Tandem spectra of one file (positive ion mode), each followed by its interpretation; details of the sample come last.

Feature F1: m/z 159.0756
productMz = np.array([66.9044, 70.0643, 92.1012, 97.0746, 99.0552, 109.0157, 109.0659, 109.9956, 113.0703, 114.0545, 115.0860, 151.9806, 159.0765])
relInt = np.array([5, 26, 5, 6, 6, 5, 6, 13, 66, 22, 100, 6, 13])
ion = ["", "C4H8N+ loss of C2H3NO3", "", "C5H9N2+ loss of CH2O3", "C4H7N2O+ loss of C2H4O2", "", "", "", "C5H9N2O+ loss of CH2O2", "C5H8NO2+ loss of CH3NO", "C5H11N2O+ loss of CO2", "", "C6H11N2O3+ (precursor)"]
Assignment: Ion C6H11N2O3+, likely [M+H]+ of C6H10N2O3; structure open. It comes off at 13.4 min.
Possible structures for C6H10N2O3 [M+H]+ (probability): 3-amino-2-oxopiperidine-1-carboxylic acid, NC1CCCN(C(=O)O)C1=O 9%; 2-oxo-1,3-diazepane-4-carboxylic acid, O=C1NCCCC(C(=O)O)N1 5%; other 86%

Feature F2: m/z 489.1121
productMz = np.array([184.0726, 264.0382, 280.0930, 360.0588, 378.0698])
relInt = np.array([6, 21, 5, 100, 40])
ion = ["C5H15NO4P+ phosphocholine head group", "", "", "", ""]
Assignment: Citicoline, C14H26N4O11P2, [M+H]+, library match (level 2). SMILES C[N+](C)(C)CCOP(=O)(O)OP(=O)([O-])OCC1OC(n2ccc(=N)nc2O)C(O)C1O. It comes off at 12.9 min.

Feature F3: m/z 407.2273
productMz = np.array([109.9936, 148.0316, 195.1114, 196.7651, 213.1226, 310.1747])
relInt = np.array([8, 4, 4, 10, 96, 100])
ion = ["", "", "C10H15N2O2+", "", "C10H17N2O3+", "C15H24N3O4+ loss of C5H7NO"]
Assignment: Ion C20H31N4O5+, likely [M+H]+ of C20H30N4O5; structure open. It comes off at 9.5 min.
Possible structures for C20H30N4O5 [M+H]+ (probability): O=C(O)C1CCCN1C(=O)C1CCCN1C(=O)C1CCCN1C(=O)C1CCCN1 (in silico) 18%; O=C(OC(=O)C1CCCN1C(=O)C1CCCN1)C1CCCN1C(=O)C1CCCN1 5%; other 77%

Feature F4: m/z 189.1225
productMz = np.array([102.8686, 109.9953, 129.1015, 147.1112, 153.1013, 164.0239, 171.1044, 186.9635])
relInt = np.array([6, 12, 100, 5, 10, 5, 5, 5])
ion = ["", "", "C6H13N2O+ loss of C2H4O2", "C6H15N2O2+ loss of C2H2O", "C8H13N2O+ loss of 2 H2O", "", "", ""]
Assignment: Ion C8H17N2O3+, likely [M+H]+ of C8H16N2O3; structure open. It comes off at 12.8 min.
Possible structures for C8H16N2O3 [M+H]+ (probability): N-alpha-acetyllysine, CC(=O)NC(CCCCN)C(=O)O 16%; other 84%

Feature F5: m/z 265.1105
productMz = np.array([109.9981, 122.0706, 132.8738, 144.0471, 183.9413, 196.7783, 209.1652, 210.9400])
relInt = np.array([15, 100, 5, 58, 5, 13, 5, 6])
ion = ["", "C6H8N3+", "", "C6H10NOS+", "", "", "", ""]
Assignment: Composition C12H17N4OS+; not identified further. It comes off at 23.2 min.

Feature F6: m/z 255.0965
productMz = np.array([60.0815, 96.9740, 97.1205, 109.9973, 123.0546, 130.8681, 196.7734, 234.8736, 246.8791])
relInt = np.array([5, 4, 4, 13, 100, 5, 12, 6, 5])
ion = ["C3H10N+", "", "", "", "C6H7N2O+", "", "", "", ""]
Assignment: Composition C11H15N2O5+; not identified further. It comes off at 27.3 min.

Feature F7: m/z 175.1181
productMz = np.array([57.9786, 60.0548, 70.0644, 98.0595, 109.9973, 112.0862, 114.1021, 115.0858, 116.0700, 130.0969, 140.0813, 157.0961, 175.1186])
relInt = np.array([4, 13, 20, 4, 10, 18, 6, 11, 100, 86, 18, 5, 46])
ion = ["", "", "C4H8N+", "", "", "C5H10N3+ loss of CH5NO2", "", "", "C5H10NO2+ loss of CH5N3", "C5H12N3O+ loss of CH3NO", "", "", "C6H15N4O2+ (precursor)"]
Assignment: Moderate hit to Arginine, NC(N)=NCCCC(N)C(=O)O; C6H14N4O2 as [M+H]+. The formula is firmer than the structure. It comes off at 25.0 min.

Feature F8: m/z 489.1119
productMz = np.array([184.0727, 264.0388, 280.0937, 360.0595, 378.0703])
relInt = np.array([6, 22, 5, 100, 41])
ion = ["C5H15NO4P+ phosphocholine head group", "", "C10H19NO6P+", "", ""]
Assignment: [M+H]+ of Citicoline (C14H26N4O11P2); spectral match. C[N+](C)(C)CCOP(=O)(O)OP(=O)([O-])OCC1OC(n2ccc(=N)nc2O)C(O)C1O Isomers are not excluded. It comes off at 13.2 min.

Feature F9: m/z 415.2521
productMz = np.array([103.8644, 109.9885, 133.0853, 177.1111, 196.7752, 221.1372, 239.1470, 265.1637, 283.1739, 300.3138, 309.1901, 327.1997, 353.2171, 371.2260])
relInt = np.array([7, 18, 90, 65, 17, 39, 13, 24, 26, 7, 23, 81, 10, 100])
ion = ["", "", "C6H13O3+", "C8H17O4+", "", "C10H21O5+", "C10H23O6+", "C12H25O6+", "C12H27O7+", "", "C14H29O7+", "C14H31O8+ loss of C4H8O2", "C16H33O8+ loss of C2H6O2", "C16H35O9+ loss of C2H4O"]
Assignment: Level 3: C18H38O10 | [M+H]+ | Nonaethylene glycol or isomer | OCCOCCOCCOCCOCCOCCOCCOCCOCCO. It comes off at 3.8 min.

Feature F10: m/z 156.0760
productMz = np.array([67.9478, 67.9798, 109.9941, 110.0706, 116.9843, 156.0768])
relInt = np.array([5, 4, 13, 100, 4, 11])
ion = ["", "", "", "C5H8N3+ loss of CH2O2", "", "C6H10N3O2+ (precursor)"]
Assignment: Ion C6H10N3O2+, likely [M+H]+ of C6H9N3O2; structure open. It comes off at 11.9 min.
Possible structures for C6H9N3O2 [M+H]+ (probability): histidine, NC(Cc1c[nH]cn1)C(=O)O 41%; 3-(1-Pyrazolyl)-alanine, NC(Cn1cccn1)C(=O)O 5%; Cc1ncc(N)n1CC(=O)O (in silico) 5%; other 49%

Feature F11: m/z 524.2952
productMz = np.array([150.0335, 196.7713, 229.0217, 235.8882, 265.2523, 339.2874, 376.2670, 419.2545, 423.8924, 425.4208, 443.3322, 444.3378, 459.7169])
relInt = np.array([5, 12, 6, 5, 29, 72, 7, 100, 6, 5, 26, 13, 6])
ion = ["", "", "", "", "C18H33O+", "C21H39O3+", "C19H38NO6+", "C21H40O6P+", "", "", "", "", ""]
Assignment: Composition C24H47NO9P+; not identified further. It comes off at 3.4 min.

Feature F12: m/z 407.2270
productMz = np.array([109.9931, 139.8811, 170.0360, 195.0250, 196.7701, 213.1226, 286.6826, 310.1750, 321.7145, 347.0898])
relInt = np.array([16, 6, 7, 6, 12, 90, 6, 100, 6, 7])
ion = ["", "", "", "", "", "C10H17N2O3+", "", "C15H24N3O4+ loss of C5H7NO", "", ""]
Assignment: Ion C20H31N4O5+, likely [M+H]+ of C20H30N4O5; structure open. It comes off at 9.2 min.
Possible structures for C20H30N4O5 [M+H]+ (probability): O=C(O)C1CCCN1C(=O)C1CCCN1C(=O)C1CCCN1C(=O)C1CCCN1 (in silico) 18%; O=C(OC(=O)C1CCCN1C(=O)C1CCCN1)C1CCCN1C(=O)C1CCCN1 5%; other 77%

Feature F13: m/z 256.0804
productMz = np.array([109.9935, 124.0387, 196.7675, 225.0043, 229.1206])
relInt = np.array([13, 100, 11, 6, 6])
ion = ["", "C6H6NO2+", "", "", ""]
Assignment: Composition C11H14NO6+; not identified further. It comes off at 10.5 min.
Possible structures for C11H13NO6 [M+H]+ (probability): ribosylnicotinic acid, O=C([O-])c1ccc[n+](C2OC(CO)C(O)C2O)c1 30%; O=C(OC1OC(CO)C(O)C1O)c1cccnc1 6%; O=C([O-])c1ccc[n+](C2OCC(O)C(O)C2O)c1 5%; other 59%

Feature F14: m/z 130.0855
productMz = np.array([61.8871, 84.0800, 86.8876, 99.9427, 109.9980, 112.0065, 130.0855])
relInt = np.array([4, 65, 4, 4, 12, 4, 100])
ion = ["", "C5H10N+ loss of CH2O2", "", "", "", "", "C6H12NO2+ (precursor)"]
Assignment: Ion C6H12NO2+, likely [M+H]+ of C6H11NO2; structure open. Likely class: Carboxylic acids and derivatives. It comes off at 23.4 min.

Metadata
Organism or sample type: Schizosaccharomyces pombe
Acquired on: LTQ Orbitrap Classic (Thermo Scientific)
Run details: material: cell extract
Study: MetaboLights MTBLS316 - GNPS Specific biomarkers for stochastic division patterns and starvation-induced quiescence under limited glucose levels in fission yeast
Keywords: Schizosaccharomyces pombe
Repository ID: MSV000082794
